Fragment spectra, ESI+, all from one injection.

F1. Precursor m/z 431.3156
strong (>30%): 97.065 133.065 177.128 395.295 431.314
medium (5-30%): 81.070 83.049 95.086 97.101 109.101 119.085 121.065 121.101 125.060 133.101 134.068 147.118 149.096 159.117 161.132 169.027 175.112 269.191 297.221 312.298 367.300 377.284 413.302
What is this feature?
Best structure, with high confidence: CC(CCCC(C)C1CCC2C3C(O)CC4=CC(=O)CCC4(C)C3CCC12C)C(=O)O (C27H42O4, [M+H]+). Likely class: Steroids and steroid derivatives. Estimated probability 0.94. Eluted at 9.0 min.
Peak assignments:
m/z 81.070 C6H9+
m/z 83.049 C5H7O+
m/z 95.086 C7H11+
m/z 97.065 C6H9O+
m/z 97.101 C7H13+
m/z 109.101 C8H13+
m/z 119.085 C9H11+
m/z 121.065 C8H9O+
m/z 121.101 C9H13+
m/z 125.060 C7H9O2+
m/z 133.065 C9H9O+
m/z 133.101 C10H13+
m/z 147.118 C11H15+
m/z 149.096 C10H13O+
m/z 159.117 C12H15+
m/z 161.132 C12H17+
m/z 175.112 C12H15O+
m/z 177.128 C12H17O+
m/z 269.191 C19H25O+ loss of C8H18O3
m/z 297.221 C21H29O+ loss of C6H14O3
m/z 367.300 C26H39O+ loss of CH2O2 + H2O
m/z 377.284 C27H37O+ loss of 3 H2O
m/z 395.295 C27H39O2+ loss of 2 H2O
m/z 431.314 C27H43O4+ (precursor)
Possible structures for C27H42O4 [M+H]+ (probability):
CC(CCCC(C)C1CCC2C3C(O)CC4=CC(=O)CCC4(C)C3CCC12C)C(=O)O: 0.94
not listed: 0.06

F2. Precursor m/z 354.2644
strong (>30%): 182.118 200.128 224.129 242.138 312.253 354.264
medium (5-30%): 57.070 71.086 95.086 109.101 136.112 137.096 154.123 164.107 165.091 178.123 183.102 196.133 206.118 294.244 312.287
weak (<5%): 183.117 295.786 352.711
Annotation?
Ion formula C20H36NO4+; adduct and structure open. Estimated probability 1.00. Eluted at 9.1 min.
Peak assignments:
m/z 57.070 C4H9+
m/z 71.086 C5H11+
m/z 95.086 C7H11+
m/z 109.101 C8H13+
m/z 136.112 C9H14N+
m/z 137.096 C9H13O+
m/z 154.123 C9H16NO+
m/z 164.107 C10H14NO+ loss of C10H22O3
m/z 165.091 C10H13O2+ loss of C10H23NO2
m/z 178.123 C11H16NO+ loss of C9H20O3
m/z 182.118 C10H16NO2+ loss of C10H20O2
m/z 183.102 C10H15O3+ loss of C10H21NO
m/z 183.117 C14H15+ loss of C6H21NO4
m/z 196.133 C11H18NO2+ loss of C9H18O2
m/z 200.128 C10H18NO3+ loss of C10H18O
m/z 224.129 C12H18NO3+ loss of C8H18O
m/z 242.138 C12H20NO4+ loss of C8H16
m/z 294.244 C18H32NO2+ loss of C2H4O2
m/z 312.253 C18H34NO3+ loss of C2H2O
m/z 354.264 C20H36NO4+ (precursor)

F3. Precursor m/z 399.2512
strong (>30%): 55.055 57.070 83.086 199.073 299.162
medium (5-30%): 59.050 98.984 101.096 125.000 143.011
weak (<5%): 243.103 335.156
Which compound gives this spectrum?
Best structure, with high confidence: Tri(butoxyethyl)phosphate, CCCCOCCOP(=O)(OCCOCCCC)OCCOCCCC (C18H39O7P, [M+H]+). Likely class: Organic phosphoric acids and derivatives. Estimated probability 0.97. Eluted at 9.2 min.
Peak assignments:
m/z 55.055 C4H7+
m/z 57.070 C4H9+ (piece *CCCC)
m/z 59.050 C3H7O+
m/z 83.086 C6H11+
m/z 98.984 H4O4P+
m/z 101.096 C6H13O+ (piece *CCOCCCC)
m/z 125.000 C2H6O4P+
m/z 143.011 C2H8O5P+
m/z 199.073 C6H16O5P+
m/z 299.162 C12H28O6P+ (piece *OP(=O)(OCCOCCCC)OCCOCCCC)
Possible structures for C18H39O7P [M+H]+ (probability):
Tri(butoxyethyl)phosphate, CCCCOCCOP(=O)(OCCOCCCC)OCCOCCCC: 0.97
not listed: 0.03

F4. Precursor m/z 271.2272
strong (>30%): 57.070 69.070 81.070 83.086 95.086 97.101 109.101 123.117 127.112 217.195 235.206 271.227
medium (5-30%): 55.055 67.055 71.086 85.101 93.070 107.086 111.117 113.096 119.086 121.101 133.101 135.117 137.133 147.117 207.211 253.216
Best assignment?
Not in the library, but it fragments like FA 16:1 offset by +15.9949 = +O. Ion C16H31O3+, neutral C16H30O3. Most simply an extra oxygen (hydroxylated or oxidized form), position undetermined. The scaffold is a hypothesis. Eluted at 9.2 min.
Peak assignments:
m/z 55.055 C4H7+
m/z 57.070 C4H9+
m/z 67.055 C5H7+
m/z 69.070 C5H9+
m/z 71.086 C5H11+
m/z 81.070 C6H9+ loss of C10H22O3
m/z 83.086 C6H11+ loss of C10H20O3
m/z 85.101 C6H13+ loss of C10H18O3
m/z 93.070 C7H9+ loss of C9H22O3
m/z 95.086 C7H11+ loss of C9H20O3
m/z 97.101 C7H13+ loss of C9H18O3
m/z 107.086 C8H11+ loss of C8H20O3
m/z 109.101 C8H13+ loss of C8H18O3
m/z 111.117 C8H15+ loss of C8H16O3
m/z 113.096 C7H13O+ loss of C9H18O2
m/z 121.101 C9H13+ loss of C7H18O3
m/z 123.117 C9H15+ loss of C7H16O3
m/z 127.112 C8H15O+ loss of C8H16O2
m/z 135.117 C10H15+ loss of C6H16O3
m/z 137.133 C10H17+ loss of C6H14O3
m/z 235.206 C16H27O+ loss of 2 H2O
m/z 253.216 C16H29O2+ loss of H2O
m/z 271.227 C16H31O3+ (precursor)

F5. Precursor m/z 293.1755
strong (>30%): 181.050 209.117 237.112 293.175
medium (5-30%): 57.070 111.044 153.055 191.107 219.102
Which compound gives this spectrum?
Ion formula C17H25O4+; adduct and structure open. Estimated probability 0.99. Eluted at 9.3 min.
Peak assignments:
m/z 57.070 C4H9+
m/z 111.044 C6H7O2+ loss of C11H18O2
m/z 153.055 C8H9O3+ loss of C9H16O
m/z 181.050 C9H9O4+ loss of C8H16
m/z 191.107 C12H15O2+ loss of C5H10O2
m/z 209.117 C12H17O3+ loss of C5H8O
m/z 219.102 C13H15O3+ loss of C4H10O
m/z 237.112 C13H17O4+ loss of C4H8
m/z 293.175 C17H25O4+ (precursor)

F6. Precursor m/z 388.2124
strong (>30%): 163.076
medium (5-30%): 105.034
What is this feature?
Ion formula C22H30NO5+; adduct and structure open. Estimated probability 0.90. Eluted at 9.3 min.
Peak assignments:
m/z 105.034 C7H5O+
m/z 163.076 C10H11O2+

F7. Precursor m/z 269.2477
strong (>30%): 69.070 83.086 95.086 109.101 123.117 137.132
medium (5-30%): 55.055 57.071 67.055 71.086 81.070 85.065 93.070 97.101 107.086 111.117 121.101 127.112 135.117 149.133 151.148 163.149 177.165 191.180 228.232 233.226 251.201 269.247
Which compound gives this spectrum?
C17H33O2+; most likely C17H32O2 as [M+H]+. No structure assigned. Estimated probability 0.86. Eluted at 9.3 min.
Peak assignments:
m/z 55.055 C4H7+
m/z 57.071 C4H9+
m/z 67.055 C5H7+
m/z 69.070 C5H9+
m/z 71.086 C5H11+ loss of C12H22O2
m/z 81.070 C6H9+ loss of C11H24O2
m/z 83.086 C6H11+ loss of C11H22O2
m/z 85.065 C5H9O+ loss of C12H24O
m/z 93.070 C7H9+ loss of C10H24O2
m/z 95.086 C7H11+ loss of C10H22O2
m/z 97.101 C7H13+ loss of C10H20O2
m/z 107.086 C8H11+ loss of C9H22O2
m/z 109.101 C8H13+ loss of C9H20O2
m/z 111.117 C8H15+ loss of C9H18O2
m/z 121.101 C9H13+ loss of C8H20O2
m/z 123.117 C9H15+ loss of C8H18O2
m/z 127.112 C8H15O+ loss of C9H18O
m/z 135.117 C10H15+ loss of C7H18O2
m/z 137.132 C10H17+ loss of C7H16O2
m/z 151.148 C11H19+ loss of C6H14O2
m/z 191.180 C14H23+ loss of C3H10O2
m/z 233.226 C17H29+ loss of 2 H2O
m/z 269.247 C17H33O2+ (precursor)
Possible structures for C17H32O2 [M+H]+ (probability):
CC(O)CC1C(C)(O)CCC2C(C)(C)CCCC21C: 0.16
not listed: 0.84

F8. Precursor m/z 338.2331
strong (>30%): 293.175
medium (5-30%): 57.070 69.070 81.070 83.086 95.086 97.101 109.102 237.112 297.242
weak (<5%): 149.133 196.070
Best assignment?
Precursor ion composition C19H32NO4+; no structure assigned. Eluted at 9.3 min.
Peak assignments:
m/z 57.070 C4H9+
m/z 69.070 C5H9+
m/z 81.070 C6H9+
m/z 83.086 C6H11+
m/z 95.086 C7H11+
m/z 97.101 C7H13+
m/z 109.102 C8H13+
m/z 149.133 C11H17+ loss of C8H15NO4
m/z 237.112 C13H17O4+ loss of C6H15N
m/z 293.175 C17H25O4+ loss of C2H7N

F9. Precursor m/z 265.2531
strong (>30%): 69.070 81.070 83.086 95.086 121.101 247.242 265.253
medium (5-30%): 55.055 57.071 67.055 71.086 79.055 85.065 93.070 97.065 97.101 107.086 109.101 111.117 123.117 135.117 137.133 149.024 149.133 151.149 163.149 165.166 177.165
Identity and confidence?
Ion formula C18H33O+; adduct and structure open. Likely class: Fatty Acyls. Estimated probability 1.00. Eluted at 9.5 min.
Peak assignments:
m/z 55.055 C4H7+
m/z 57.071 C4H9+
m/z 67.055 C5H7+ loss of C13H26O
m/z 69.070 C5H9+ loss of C13H24O
m/z 71.086 C5H11+ loss of C13H22O
m/z 79.055 C6H7+ loss of C12H26O
m/z 81.070 C6H9+ loss of C12H24O
m/z 83.086 C6H11+ loss of C12H22O
m/z 85.065 C5H9O+ loss of C13H24
m/z 93.070 C7H9+ loss of C11H24O
m/z 95.086 C7H11+ loss of C11H22O
m/z 97.065 C6H9O+ loss of C12H24
m/z 97.101 C7H13+ loss of C11H20O
m/z 107.086 C8H11+ loss of C10H22O
m/z 109.101 C8H13+ loss of C10H20O
m/z 111.117 C8H15+ loss of C10H18O
m/z 121.101 C9H13+ loss of C9H20O
m/z 123.117 C9H15+ loss of C9H18O
m/z 135.117 C10H15+ loss of C8H18O
m/z 137.133 C10H17+ loss of C8H16O
m/z 149.133 C11H17+ loss of C7H16O
m/z 151.149 C11H19+ loss of C7H14O
m/z 163.149 C12H19+ loss of C6H14O
m/z 177.165 C13H21+ loss of C5H12O
m/z 247.242 C18H31+ loss of H2O
m/z 265.253 C18H33O+ (precursor)

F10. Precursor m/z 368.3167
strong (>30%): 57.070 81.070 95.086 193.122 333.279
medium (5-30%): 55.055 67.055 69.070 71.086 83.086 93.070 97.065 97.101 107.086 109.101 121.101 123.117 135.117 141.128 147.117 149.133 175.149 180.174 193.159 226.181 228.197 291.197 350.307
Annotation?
Ion formula C22H42NO3+; adduct and structure open. Estimated probability 0.98. Eluted at 9.7 min.
Peak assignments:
m/z 55.055 C4H7+
m/z 57.070 C4H9+
m/z 67.055 C5H7+
m/z 69.070 C5H9+
m/z 71.086 C5H11+
m/z 81.070 C6H9+
m/z 83.086 C6H11+
m/z 93.070 C7H9+
m/z 95.086 C7H11+
m/z 97.065 C6H9O+
m/z 97.101 C7H13+
m/z 107.086 C8H11+
m/z 109.101 C8H13+
m/z 121.101 C9H13+
m/z 123.117 C9H15+
m/z 135.117 C10H15+
m/z 141.128 C9H17O+
m/z 147.117 C11H15+
m/z 149.133 C11H17+
m/z 175.149 C13H19+ loss of C9H23NO3
m/z 180.174 C12H22N+ loss of C10H20O3
m/z 193.122 C12H17O2+ loss of C10H25NO
m/z 193.159 C13H21O+ loss of C9H21NO2
m/z 226.181 C13H24NO2+ loss of C9H18O
m/z 333.279 C22H37O2+ loss of H2O + NH3

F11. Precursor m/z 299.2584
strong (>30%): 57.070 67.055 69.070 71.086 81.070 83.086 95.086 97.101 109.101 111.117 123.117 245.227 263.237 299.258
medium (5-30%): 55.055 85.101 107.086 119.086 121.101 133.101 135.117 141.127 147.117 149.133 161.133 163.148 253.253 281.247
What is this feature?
Ion formula C18H35O3+; adduct and structure open. Likely class: Fatty Acyls. Estimated probability 1.00. Eluted at 9.7 min.
Peak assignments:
m/z 55.055 C4H7+
m/z 57.070 C4H9+
m/z 67.055 C5H7+
m/z 69.070 C5H9+
m/z 71.086 C5H11+
m/z 81.070 C6H9+
m/z 83.086 C6H11+
m/z 85.101 C6H13+
m/z 95.086 C7H11+
m/z 97.101 C7H13+
m/z 107.086 C8H11+ loss of C10H24O3
m/z 109.101 C8H13+ loss of C10H22O3
m/z 111.117 C8H15+ loss of C10H20O3
m/z 119.086 C9H11+ loss of C9H24O3
m/z 121.101 C9H13+ loss of C9H22O3
m/z 123.117 C9H15+ loss of C9H20O3
m/z 133.101 C10H13+ loss of C8H22O3
m/z 135.117 C10H15+ loss of C8H20O3
m/z 141.127 C9H17O+ loss of C9H18O2
m/z 147.117 C11H15+ loss of C7H20O3
m/z 149.133 C11H17+ loss of C7H18O3
m/z 161.133 C12H17+ loss of C6H18O3
m/z 163.148 C12H19+ loss of C6H16O3
m/z 245.227 C18H29+ loss of 3 H2O
m/z 253.253 C17H33O+ loss of CH2O2
m/z 263.237 C18H31O+ loss of 2 H2O
m/z 281.247 C18H33O2+ loss of H2O
m/z 299.258 C18H35O3+ (precursor)

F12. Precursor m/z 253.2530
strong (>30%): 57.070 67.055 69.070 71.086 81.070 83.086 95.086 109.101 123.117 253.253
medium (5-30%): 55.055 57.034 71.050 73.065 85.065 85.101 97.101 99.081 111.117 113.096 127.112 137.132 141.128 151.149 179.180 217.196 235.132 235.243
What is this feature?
Ion formula C17H33O+; adduct and structure open. Likely class: Fatty Acyls. Estimated probability 1.00. Eluted at 9.7 min.
Peak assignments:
m/z 55.055 C4H7+ loss of C13H26O
m/z 57.034 C3H5O+ loss of C14H28
m/z 57.070 C4H9+ loss of C13H24O
m/z 67.055 C5H7+ loss of C12H26O
m/z 69.070 C5H9+ loss of C12H24O
m/z 71.050 C4H7O+ loss of C13H26
m/z 71.086 C5H11+ loss of C12H22O
m/z 73.065 C4H9O+ loss of C13H24
m/z 81.070 C6H9+ loss of C11H24O
m/z 83.086 C6H11+ loss of C11H22O
m/z 85.065 C5H9O+ loss of C12H24
m/z 85.101 C6H13+ loss of C11H20O
m/z 95.086 C7H11+ loss of C10H22O
m/z 97.101 C7H13+ loss of C10H20O
m/z 99.081 C6H11O+ loss of C11H22
m/z 109.101 C8H13+ loss of C9H20O
m/z 111.117 C8H15+ loss of C9H18O
m/z 113.096 C7H13O+ loss of C10H20
m/z 123.117 C9H15+ loss of C8H18O
m/z 127.112 C8H15O+ loss of C9H18
m/z 137.132 C10H17+ loss of C7H16O
m/z 141.128 C9H17O+ loss of C8H16
m/z 151.149 C11H19+ loss of C6H14O
m/z 179.180 C13H23+ loss of C4H10O
m/z 235.243 C17H31+ loss of H2O
m/z 253.253 C17H33O+ (precursor)

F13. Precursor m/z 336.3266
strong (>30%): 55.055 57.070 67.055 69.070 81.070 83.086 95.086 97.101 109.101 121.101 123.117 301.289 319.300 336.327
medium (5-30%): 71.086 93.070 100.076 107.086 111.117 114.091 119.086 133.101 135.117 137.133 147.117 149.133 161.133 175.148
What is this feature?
Ion formula C22H42NO+; adduct and structure open. Estimated probability 0.99. Eluted at 9.7 min.
Peak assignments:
m/z 55.055 C4H7+
m/z 57.070 C4H9+
m/z 67.055 C5H7+
m/z 69.070 C5H9+
m/z 71.086 C5H11+
m/z 81.070 C6H9+
m/z 83.086 C6H11+
m/z 93.070 C7H9+
m/z 95.086 C7H11+
m/z 97.101 C7H13+
m/z 100.076 C5H10NO+
m/z 107.086 C8H11+
m/z 109.101 C8H13+
m/z 111.117 C8H15+
m/z 114.091 C6H12NO+
m/z 119.086 C9H11+
m/z 121.101 C9H13+
m/z 123.117 C9H15+
m/z 133.101 C10H13+
m/z 135.117 C10H15+
m/z 137.133 C10H17+ loss of C12H25NO
m/z 147.117 C11H15+ loss of C11H27NO
m/z 149.133 C11H17+ loss of C11H25NO
m/z 161.133 C12H17+ loss of C10H25NO
m/z 175.148 C13H19+ loss of C9H23NO
m/z 301.289 C22H37+ loss of H2O + NH3
m/z 319.300 C22H39O+ loss of NH3
m/z 336.327 C22H42NO+ (precursor)

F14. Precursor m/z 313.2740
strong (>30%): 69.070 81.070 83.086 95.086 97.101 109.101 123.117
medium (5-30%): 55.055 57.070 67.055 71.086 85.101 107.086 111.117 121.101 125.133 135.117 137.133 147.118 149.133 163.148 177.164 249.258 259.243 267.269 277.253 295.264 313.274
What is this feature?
C19H37O3+; most likely C19H36O3 as [M+H]+. No structure assigned. Likely class: Fatty Acyls. Estimated probability 0.81. Eluted at 9.8 min.
Peak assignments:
m/z 55.055 C4H7+
m/z 57.070 C4H9+
m/z 67.055 C5H7+
m/z 69.070 C5H9+
m/z 71.086 C5H11+
m/z 81.070 C6H9+
m/z 83.086 C6H11+
m/z 85.101 C6H13+
m/z 95.086 C7H11+
m/z 97.101 C7H13+
m/z 107.086 C8H11+
m/z 109.101 C8H13+
m/z 111.117 C8H15+
m/z 121.101 C9H13+ loss of C10H24O3
m/z 123.117 C9H15+ loss of C10H22O3
m/z 125.133 C9H17+ loss of C10H20O3
m/z 135.117 C10H15+ loss of C9H22O3
m/z 137.133 C10H17+ loss of C9H20O3
m/z 147.118 C11H15+ loss of C8H22O3
m/z 149.133 C11H17+ loss of C8H20O3
m/z 163.148 C12H19+ loss of C7H18O3
m/z 249.258 C18H33+ loss of CH2O2 + H2O
m/z 259.243 C19H31+ loss of 3 H2O
m/z 267.269 C18H35O+ loss of CH2O2
m/z 277.253 C19H33O+ loss of 2 H2O
m/z 295.264 C19H35O2+ loss of H2O
m/z 313.274 C19H37O3+ (precursor)

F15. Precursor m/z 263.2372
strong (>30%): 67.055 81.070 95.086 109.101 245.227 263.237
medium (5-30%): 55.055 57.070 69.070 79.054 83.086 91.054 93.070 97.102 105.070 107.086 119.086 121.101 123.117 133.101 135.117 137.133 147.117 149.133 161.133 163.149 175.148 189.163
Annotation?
Ion formula C18H31O+; adduct and structure open. Likely class: Fatty Acyls. Estimated probability 1.00. Eluted at 9.8 min.
Peak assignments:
m/z 55.055 C4H7+
m/z 57.070 C4H9+
m/z 67.055 C5H7+ loss of C13H24O
m/z 69.070 C5H9+ loss of C13H22O
m/z 79.054 C6H7+ loss of C12H24O
m/z 81.070 C6H9+ loss of C12H22O
m/z 83.086 C6H11+ loss of C12H20O
m/z 91.054 C7H7+ loss of C11H24O
m/z 93.070 C7H9+ loss of C11H22O
m/z 95.086 C7H11+ loss of C11H20O
m/z 97.102 C7H13+ loss of C11H18O
m/z 105.070 C8H9+ loss of C10H22O
m/z 107.086 C8H11+ loss of C10H20O
m/z 109.101 C8H13+ loss of C10H18O
m/z 119.086 C9H11+ loss of C9H20O
m/z 121.101 C9H13+ loss of C9H18O
m/z 123.117 C9H15+ loss of C9H16O
m/z 133.101 C10H13+ loss of C8H18O
m/z 135.117 C10H15+ loss of C8H16O
m/z 137.133 C10H17+ loss of C8H14O
m/z 147.117 C11H15+ loss of C7H16O
m/z 149.133 C11H17+ loss of C7H14O
m/z 161.133 C12H17+ loss of C6H14O
m/z 163.149 C12H19+ loss of C6H12O
m/z 175.148 C13H19+ loss of C5H12O
m/z 189.163 C14H21+ loss of C4H10O
m/z 245.227 C18H29+ loss of H2O
m/z 263.237 C18H31O+ (precursor)

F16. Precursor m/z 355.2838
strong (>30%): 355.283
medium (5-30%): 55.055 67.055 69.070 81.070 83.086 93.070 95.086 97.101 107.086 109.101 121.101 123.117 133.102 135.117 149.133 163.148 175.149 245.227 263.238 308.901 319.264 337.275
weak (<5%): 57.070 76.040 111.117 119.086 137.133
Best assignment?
Ion formula C21H39O4+; adduct and structure open. Estimated probability 1.00. Eluted at 9.8 min.
Peak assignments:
m/z 55.055 C4H7+
m/z 57.070 C4H9+
m/z 67.055 C5H7+
m/z 69.070 C5H9+
m/z 81.070 C6H9+
m/z 83.086 C6H11+
m/z 93.070 C7H9+
m/z 95.086 C7H11+
m/z 97.101 C7H13+
m/z 107.086 C8H11+
m/z 109.101 C8H13+
m/z 111.117 C8H15+
m/z 119.086 C9H11+
m/z 121.101 C9H13+
m/z 123.117 C9H15+
m/z 133.102 C10H13+
m/z 135.117 C10H15+
m/z 137.133 C10H17+
m/z 149.133 C11H17+
m/z 163.148 C12H19+ loss of C9H20O4
m/z 175.149 C13H19+ loss of C8H20O4
m/z 245.227 C18H29+ loss of C3H10O4
m/z 263.238 C18H31O+ loss of C3H8O3
m/z 319.264 C21H35O2+ loss of 2 H2O
m/z 337.275 C21H37O3+ loss of H2O
m/z 355.283 C21H39O4+ (precursor)
Possible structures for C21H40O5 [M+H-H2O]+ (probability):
11-hydroxyhenicosanedioic acid, O=C(O)CCCCCCCCCC(O)CCCCCCCCCC(=O)O: 0.11
not listed: 0.89

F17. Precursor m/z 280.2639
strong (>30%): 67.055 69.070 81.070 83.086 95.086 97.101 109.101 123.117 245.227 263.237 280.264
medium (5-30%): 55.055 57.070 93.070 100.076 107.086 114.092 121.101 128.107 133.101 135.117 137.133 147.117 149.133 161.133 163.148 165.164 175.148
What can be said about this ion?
Ion formula C18H34NO+; adduct and structure open. Likely class: Fatty Acyls. Estimated probability 1.00. Eluted at 9.8 min.
Peak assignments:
m/z 55.055 C4H7+
m/z 57.070 C4H9+
m/z 67.055 C5H7+
m/z 69.070 C5H9+
m/z 81.070 C6H9+ loss of C12H25NO
m/z 83.086 C6H11+ loss of C12H23NO
m/z 93.070 C7H9+ loss of C11H25NO
m/z 95.086 C7H11+ loss of C11H23NO
m/z 97.101 C7H13+ loss of C11H21NO
m/z 100.076 C5H10NO+ loss of C13H24
m/z 107.086 C8H11+ loss of C10H23NO
m/z 109.101 C8H13+ loss of C10H21NO
m/z 114.092 C6H12NO+ loss of C12H22
m/z 121.101 C9H13+ loss of C9H21NO
m/z 123.117 C9H15+ loss of C9H19NO
m/z 128.107 C7H14NO+ loss of C11H20
m/z 133.101 C10H13+ loss of C8H21NO
m/z 135.117 C10H15+ loss of C8H19NO
m/z 137.133 C10H17+ loss of C8H17NO
m/z 147.117 C11H15+ loss of C7H19NO
m/z 149.133 C11H17+ loss of C7H17NO
m/z 163.148 C12H19+ loss of C6H15NO
m/z 165.164 C12H21+ loss of C6H13NO
m/z 245.227 C18H29+ loss of H2O + NH3
m/z 263.237 C18H31O+ loss of NH3
m/z 280.264 C18H34NO+ (precursor)

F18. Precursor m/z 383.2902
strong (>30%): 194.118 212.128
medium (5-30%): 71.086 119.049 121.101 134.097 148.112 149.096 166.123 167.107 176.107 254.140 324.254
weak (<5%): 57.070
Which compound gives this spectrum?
C21H39N2O4+; most likely C21H35NO4 as [M+NH4]+. No structure assigned. Estimated probability 0.98. Eluted at 9.9 min.
Peak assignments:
m/z 57.070 C4H9+
m/z 71.086 C5H11+
m/z 119.049 C8H7O+
m/z 121.101 C9H13+
m/z 134.097 C9H12N+
m/z 148.112 C10H14N+
m/z 149.096 C10H13O+
m/z 166.123 C10H16NO+
m/z 167.107 C10H15O2+
m/z 176.107 C11H14NO+
m/z 194.118 C11H16NO2+ loss of C10H23NO2
m/z 212.128 C11H18NO3+ loss of C10H21NO
m/z 324.254 C19H34NO3+ loss of C2H5NO

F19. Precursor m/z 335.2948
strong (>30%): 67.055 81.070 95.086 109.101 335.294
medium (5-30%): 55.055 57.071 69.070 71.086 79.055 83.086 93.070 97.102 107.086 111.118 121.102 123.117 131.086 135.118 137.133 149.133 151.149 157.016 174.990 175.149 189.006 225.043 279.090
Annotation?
Ion formula C22H39O2+; adduct and structure open. Likely class: Fatty Acyls. Estimated probability 1.00. Eluted at 9.9 min.
Peak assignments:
m/z 55.055 C4H7+
m/z 57.071 C4H9+
m/z 67.055 C5H7+
m/z 69.070 C5H9+
m/z 71.086 C5H11+
m/z 79.055 C6H7+
m/z 81.070 C6H9+
m/z 83.086 C6H11+
m/z 93.070 C7H9+
m/z 95.086 C7H11+
m/z 97.102 C7H13+
m/z 107.086 C8H11+
m/z 109.101 C8H13+
m/z 111.118 C8H15+
m/z 121.102 C9H13+
m/z 123.117 C9H15+
m/z 131.086 C10H11+
m/z 135.118 C10H15+
m/z 137.133 C10H17+ loss of C12H22O2
m/z 149.133 C11H17+ loss of C11H22O2
m/z 151.149 C11H19+ loss of C11H20O2
m/z 175.149 C13H19+ loss of C9H20O2
m/z 335.294 C22H39O2+ (precursor)

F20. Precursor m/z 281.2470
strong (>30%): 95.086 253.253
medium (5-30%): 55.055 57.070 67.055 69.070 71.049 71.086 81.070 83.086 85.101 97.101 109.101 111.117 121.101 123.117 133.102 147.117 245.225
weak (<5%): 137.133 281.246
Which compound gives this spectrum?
Ion formula C18H33O2+; adduct and structure open. Estimated probability 1.00. Eluted at 9.9 min.
Peak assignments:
m/z 55.055 C4H7+
m/z 57.070 C4H9+
m/z 67.055 C5H7+
m/z 69.070 C5H9+
m/z 71.049 C4H7O+
m/z 71.086 C5H11+
m/z 81.070 C6H9+
m/z 83.086 C6H11+ loss of C12H22O2
m/z 85.101 C6H13+ loss of C12H20O2
m/z 95.086 C7H11+ loss of C11H22O2
m/z 97.101 C7H13+ loss of C11H20O2
m/z 109.101 C8H13+ loss of C10H20O2
m/z 111.117 C8H15+ loss of C10H18O2
m/z 121.101 C9H13+ loss of C9H20O2
m/z 123.117 C9H15+ loss of C9H18O2
m/z 133.102 C10H13+ loss of C8H20O2
m/z 137.133 C10H17+ loss of C8H16O2
m/z 147.117 C11H15+ loss of C7H18O2
m/z 253.253 C17H33O+ loss of CO
m/z 281.246 C18H33O2+ (precursor)

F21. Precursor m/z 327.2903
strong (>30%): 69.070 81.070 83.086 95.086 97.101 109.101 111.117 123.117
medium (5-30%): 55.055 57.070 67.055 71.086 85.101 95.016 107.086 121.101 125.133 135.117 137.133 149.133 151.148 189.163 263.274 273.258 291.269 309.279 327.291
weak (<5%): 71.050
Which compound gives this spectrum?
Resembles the [M+H-H2O]+ spectrum of MG 18:1 (m/z 339.2894); the precursor differs by -C. That gives C20H39O3+. The scaffold is a hypothesis. Eluted at 10.0 min.
Peak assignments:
m/z 55.055 C4H7+
m/z 57.070 C4H9+
m/z 67.055 C5H7+
m/z 69.070 C5H9+
m/z 71.050 C4H7O+
m/z 71.086 C5H11+
m/z 81.070 C6H9+
m/z 83.086 C6H11+
m/z 85.101 C6H13+
m/z 95.086 C7H11+
m/z 97.101 C7H13+
m/z 107.086 C8H11+
m/z 109.101 C8H13+
m/z 111.117 C8H15+
m/z 121.101 C9H13+
m/z 123.117 C9H15+
m/z 125.133 C9H17+
m/z 135.117 C10H15+ loss of C10H24O3
m/z 137.133 C10H17+ loss of C10H22O3
m/z 149.133 C11H17+ loss of C9H22O3
m/z 151.148 C11H19+ loss of C9H20O3
m/z 309.279 C20H37O2+ loss of H2O
m/z 327.291 C20H39O3+ (precursor)

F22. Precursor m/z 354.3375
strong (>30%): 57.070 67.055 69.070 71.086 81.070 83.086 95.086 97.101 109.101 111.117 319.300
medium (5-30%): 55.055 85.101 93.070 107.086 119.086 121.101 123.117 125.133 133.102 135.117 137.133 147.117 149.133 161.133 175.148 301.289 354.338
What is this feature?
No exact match. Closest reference: FA 22:1 amide ([M+H]+ 338.3417), shifted by +15.9949 (+O). Likely C22H43NO2, observed as [M+H]+. Probably an extra oxygen (hydroxylated or oxidized form); the site is not known. The formula is firmer than the structure. Eluted at 10.1 min.
Peak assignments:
m/z 55.055 C4H7+
m/z 57.070 C4H9+
m/z 67.055 C5H7+
m/z 69.070 C5H9+
m/z 71.086 C5H11+
m/z 81.070 C6H9+
m/z 83.086 C6H11+
m/z 85.101 C6H13+
m/z 93.070 C7H9+
m/z 95.086 C7H11+
m/z 97.101 C7H13+
m/z 107.086 C8H11+
m/z 109.101 C8H13+
m/z 111.117 C8H15+
m/z 121.101 C9H13+
m/z 123.117 C9H15+
m/z 125.133 C9H17+
m/z 135.117 C10H15+
m/z 137.133 C10H17+
m/z 149.133 C11H17+
m/z 319.300 C22H39O+ loss of H2O + NH3
m/z 354.338 C22H44NO2+ (precursor)

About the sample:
Sample origin: Mus musculus
Acquired on: Q Exactive
Preparation in this study: Microflow LC on a Q Exactive.
Study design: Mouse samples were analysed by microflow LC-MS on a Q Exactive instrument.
Method: microflow LC, Q Exactive
Data set: 07192021 samples QE data
Keywords: mouse
Accession: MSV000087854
